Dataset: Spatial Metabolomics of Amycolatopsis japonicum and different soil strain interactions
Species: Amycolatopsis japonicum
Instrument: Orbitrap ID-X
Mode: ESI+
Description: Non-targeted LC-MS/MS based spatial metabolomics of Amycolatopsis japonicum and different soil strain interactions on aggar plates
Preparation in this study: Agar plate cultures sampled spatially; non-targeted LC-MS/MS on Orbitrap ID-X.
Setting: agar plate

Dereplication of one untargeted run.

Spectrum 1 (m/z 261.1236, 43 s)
56.0495:2 68.0492:25[C4H6N+] 70.0649:47[C4H8N+] 84.0806:38[C5H10N+] 86.0599:36[C4H8NO+] 91.0542:4 98.0600:10[C5H8NO+] 107.0491:20[C7H7O+] 110.0709:4 111.0920:2 113.0705:3 114.0549:17[C5H8NO2+] 119.0489:2 120.0807:100[C8H10N+] 128.0723:2 129.1022:19[C6H13N2O+] 130.0863:4 136.0757:31[C8H10NO+] 154.0734:4 155.0814:6[C7H11N2O2+] 170.0689:6 187.1232:4 261.1247:7[C14H17N2O3+ (precursor)]
Assignment: The ion is C14H17N2O3+. Class: Carboxylic acids and derivatives. (p = 1.00)

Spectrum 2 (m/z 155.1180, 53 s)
53.0384:4 54.0337:2 55.0541:100[C4H7+] 56.0493:5[C3H6N+] 60.0442:19[C2H6NO+] 68.0493:5[C4H6N+] 69.0697:5[C5H9+] 70.0649:9[C4H8N+] 79.0540:11[C6H7+] 80.0493:2 81.0571:8 82.0649:15[C5H8N+] 83.0853:2 84.0806:5[C5H10N+] 94.0650:4[C6H8N+] 96.0806:88[C6H10N+] 97.0884:41 113.1072:48[C6H13N2+] 155.1180:32[C8H15N2O+ (precursor)]
Assignment: The ion is C8H15N2O+. (p = 0.99)

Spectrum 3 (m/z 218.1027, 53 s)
53.0384:2 56.0493:3 57.0333:4[C3H5O+] 68.0493:3 70.0649:10[C4H8N+] 71.0489:3 84.0442:31[C4H6NO+] 84.0806:4 85.0282:23[C4H5O2+] 86.0598:2 87.0676:14 88.0754:19[C4H10NO+] 94.0649:5[C6H8N+] 98.0599:3 108.0806:15[C7H10N+] 126.0912:68[C7H12NO+] 130.0497:3 136.0757:5[C8H10NO+] 154.0861:100[C8H12NO2+] 172.0970:15[C8H14NO3+] 200.0919:3 218.1026:2[C9H16NO5+ (precursor)]
Assignment: C9H16NO5+; most likely C9H15NO5 as [M+H]+. No structure assigned. Class: Carboxylic acids and derivatives. (p = 0.96).
Structure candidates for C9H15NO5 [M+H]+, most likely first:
- CC(=O)C(C)NC(CCC(=O)O)C(=O)O (in silico): 0.18
- not listed: 0.82
